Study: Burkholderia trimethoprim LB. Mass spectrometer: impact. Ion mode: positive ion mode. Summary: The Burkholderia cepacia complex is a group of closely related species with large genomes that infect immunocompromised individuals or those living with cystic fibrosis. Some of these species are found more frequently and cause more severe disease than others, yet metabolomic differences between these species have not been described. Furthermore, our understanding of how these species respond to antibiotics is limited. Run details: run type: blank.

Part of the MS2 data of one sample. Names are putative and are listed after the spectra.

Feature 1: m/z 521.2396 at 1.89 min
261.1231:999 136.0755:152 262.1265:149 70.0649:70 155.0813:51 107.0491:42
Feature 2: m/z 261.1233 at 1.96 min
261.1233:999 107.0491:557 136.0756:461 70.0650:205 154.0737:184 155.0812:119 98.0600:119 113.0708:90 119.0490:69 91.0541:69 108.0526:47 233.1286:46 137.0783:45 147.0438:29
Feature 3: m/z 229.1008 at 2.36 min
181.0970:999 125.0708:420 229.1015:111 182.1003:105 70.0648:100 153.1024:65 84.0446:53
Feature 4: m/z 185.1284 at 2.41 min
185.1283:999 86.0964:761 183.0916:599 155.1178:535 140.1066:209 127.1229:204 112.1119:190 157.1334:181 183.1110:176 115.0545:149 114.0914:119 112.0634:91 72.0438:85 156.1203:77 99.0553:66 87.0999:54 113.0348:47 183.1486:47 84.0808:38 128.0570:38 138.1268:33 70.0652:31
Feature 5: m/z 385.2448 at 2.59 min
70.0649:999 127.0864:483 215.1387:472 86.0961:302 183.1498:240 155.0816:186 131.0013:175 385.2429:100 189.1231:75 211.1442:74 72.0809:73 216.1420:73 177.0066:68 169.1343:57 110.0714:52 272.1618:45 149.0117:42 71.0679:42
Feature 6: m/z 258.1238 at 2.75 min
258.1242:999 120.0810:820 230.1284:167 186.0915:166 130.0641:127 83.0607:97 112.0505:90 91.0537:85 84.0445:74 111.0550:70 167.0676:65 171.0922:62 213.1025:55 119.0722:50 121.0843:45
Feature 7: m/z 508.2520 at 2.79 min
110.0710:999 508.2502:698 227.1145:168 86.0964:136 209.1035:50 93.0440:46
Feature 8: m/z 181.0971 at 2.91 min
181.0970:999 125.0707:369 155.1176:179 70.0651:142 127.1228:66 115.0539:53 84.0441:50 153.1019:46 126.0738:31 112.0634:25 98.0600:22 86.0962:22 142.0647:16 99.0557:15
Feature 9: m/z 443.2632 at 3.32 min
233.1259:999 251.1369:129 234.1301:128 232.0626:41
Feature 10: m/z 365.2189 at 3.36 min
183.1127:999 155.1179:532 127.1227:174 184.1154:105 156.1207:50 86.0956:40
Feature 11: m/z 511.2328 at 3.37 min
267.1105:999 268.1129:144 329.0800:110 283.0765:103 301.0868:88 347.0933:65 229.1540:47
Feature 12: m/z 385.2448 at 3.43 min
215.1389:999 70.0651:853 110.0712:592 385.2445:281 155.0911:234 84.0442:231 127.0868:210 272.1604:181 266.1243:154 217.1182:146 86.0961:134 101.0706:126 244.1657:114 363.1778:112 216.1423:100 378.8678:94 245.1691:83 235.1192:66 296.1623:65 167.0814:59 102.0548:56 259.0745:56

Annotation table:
1 (521.2396): Composition C28H33N4O6+; not identified further. Class: Carboxylic acids and derivatives.
Annotated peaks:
- 70.0649 C4H8N+
- 107.0491 C7H7O+
- 136.0755 C8H10NO+
- 155.0813 C7H11N2O2+
- 261.1231 C14H17N2O3+
2 (261.1233): Putatively cyclo(tyrosyl-prolyl) (C14H16N2O3, [M+H]+): O=C1C(Cc2ccc(O)cc2)N=C(O)C2CCCN12.
Annotated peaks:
- 70.0650 C4H8N+ pyrrolinium (proline/pyrrolidine immonium)
- 91.0541 C7H7+ benzyl/tropylium
- 98.0600 C5H8NO+
- 107.0491 C7H7O+ hydroxybenzyl
- 113.0708 C5H9N2O+
- 119.0490 C8H7O+
- 136.0756 C8H10NO+ tyrosine immonium
- 147.0438 C9H7O2+
- 154.0737 C7H10N2O2+•
- 155.0812 C7H11N2O2+ (*C1N=C(O)C2CCCN2C1=O)
- 233.1286 C13H17N2O2+ loss of CO
- 261.1233 precursor
3 (229.1008): Composition C10H17N2O2S+; not identified further. Estimated probability 1.00.
Annotated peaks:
- 70.0648 C4H8N+
- 84.0446 C4H6NO+
- 125.0708 C6H9N2O+
- 153.1024 C8H13N2O+ loss of C2H4OS
- 181.0970 C9H13N2O2+ loss of CH4S
- 229.1015 precursor
4 (185.1284): Ion C9H17N2O2+, likely [M+H]+ of C9H16N2O2; structure open. Class: Carboxylic acids and derivatives. Estimated probability 0.93.
Annotated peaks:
- 70.0652 C4H8N+
- 72.0438 C3H6NO+
- 84.0808 C5H10N+
- 86.0964 C5H12N+ loss of C4H5NO2
- 99.0553 C4H7N2O+ loss of C5H10O
- 112.1119 C7H14N+ loss of C2H3NO2
- 113.0348 C4H5N2O2+ loss of C5H12
- 114.0914 C6H12NO+ loss of C3H5NO
- 127.1229 C7H15N2+ loss of C2H2O2
- 140.1066 C8H14NO+ loss of CH3NO
- 155.1178 C8H15N2O+ loss of CH2O
- 157.1334 C8H17N2O+ loss of CO
- 185.1283 precursor
Structure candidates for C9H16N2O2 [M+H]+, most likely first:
- 3-methyl-6-(2-methylpropyl)piperazine-2,5-dione, CC(C)CC1NC(=O)C(C)NC1=O (0.26)
- 3-[(2S)-Butan-2-yl]-6-methylpiperazine-2,5-dione, CCC(C)C1NC(=O)C(C)NC1=O (0.09)
- not listed (0.65)
5 (385.2448): Ion C18H33N4O5+, likely [M+H]+ of C18H32N4O5; structure open. Class: Polypeptides. Estimated probability 0.96.
Annotated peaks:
- 70.0649 C4H8N+
- 72.0809 C4H10N+
- 86.0961 C5H12N+
- 110.0714 C5H8N3+
- 127.0864 C6H11N2O+
- 155.0816 C7H11N2O2+
- 169.1343 C9H17N2O+
- 183.1498 C10H19N2O+
- 189.1231 C8H17N2O3+
- 211.1442 C11H19N2O2+
- 215.1387 C10H19N2O3+
- 385.2429 precursor
6 (258.1238): Ion C14H16N3O2+, likely [M+H]+ of C14H15N3O2; structure open. Estimated probability 0.85.
Annotated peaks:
- 83.0607 C4H7N2+
- 84.0445 C4H6NO+
- 91.0537 C7H7+
- 111.0550 C5H7N2O+
- 112.0505 C4H6N3O+
- 120.0810 C8H10N+
- 130.0641 C9H8N+
- 171.0922 C11H11N2+ loss of C3H5NO2
- 186.0915 C12H12NO+ loss of C2H4N2O
- 213.1025 C13H13N2O+ loss of CH3NO
- 230.1284 C13H16N3O+ loss of CO
- 258.1242 precursor
Structure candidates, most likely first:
- 3-[(2R,5R)-5-benzyl-3,6-dioxopiperazin-2-yl]propanenitrile, N#CCCC1NC(=O)C(Cc2ccccc2)NC1=O as [M+H]+ (0.15)
- Cyclo(S-Phe-S-Gln), NC(=O)CCC1NC(=O)C(Cc2ccccc2)NC1=O as [M+H-H2O]+ (0.06)
- not listed (0.79)
7 (508.2520): Composition C22H34N7O7+; not identified further. Class: Polypeptides.
Annotated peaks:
- 86.0964 C5H12N+
- 93.0440 C5H5N2+
- 110.0710 C5H8N3+
- 209.1035 C9H13N4O2+
- 227.1145 C9H15N4O3+
- 508.2502 precursor
8 (181.0971): Composition C9H13N2O2+; not identified further. Estimated probability 0.99.
Annotated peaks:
- 70.0651 C4H8N+
- 84.0441 C4H6NO+ loss of C5H7NO
- 98.0600 C5H8NO+ loss of C4H5NO
- 99.0557 C4H7N2O+ loss of C5H6O
- 125.0707 C6H9N2O+ loss of C3H4O
- 153.1019 C8H13N2O+ loss of CO
- 181.0970 precursor
9 (443.2632): Composition C22H36N4NaO4+; not identified further.
Annotated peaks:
- 233.1259 C11H18N2NaO2+
- 251.1369 C11H20N2NaO3+
10 (365.2189): Composition C18H29N4O4+; not identified further. Class: Carboxylic acids and derivatives. Estimated probability 0.96.
Annotated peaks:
- 86.0956 C5H12N+
- 127.1227 C7H15N2+
- 155.1179 C8H15N2O+
- 183.1127 C9H15N2O2+
11 (511.2328): Composition C28H32N4NaO4+; not identified further. This ion alone may not settle the call.
Annotated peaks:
- 229.1540 C11H21N2O3+
- 267.1105 C14H16N2NaO2+
- 301.0868 C20H13O3+
- 329.0800 C21H13O4+
12 (385.2448): Ion C18H33N4O5+, likely [M+H]+ of C18H32N4O5; structure open. Estimated probability 0.93.
Annotated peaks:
- 70.0651 C4H8N+
- 84.0442 C4H6NO+
- 86.0961 C5H12N+
- 101.0706 C4H9N2O+
- 102.0548 C4H8NO2+
- 110.0712 C5H8N3+
- 127.0868 C6H11N2O+
- 167.0814 C8H11N2O2+
- 215.1389 C10H19N2O3+
- 217.1182 C9H17N2O4+
- 244.1657 C11H22N3O3+
- 272.1604 C12H22N3O4+
- 385.2445 precursor
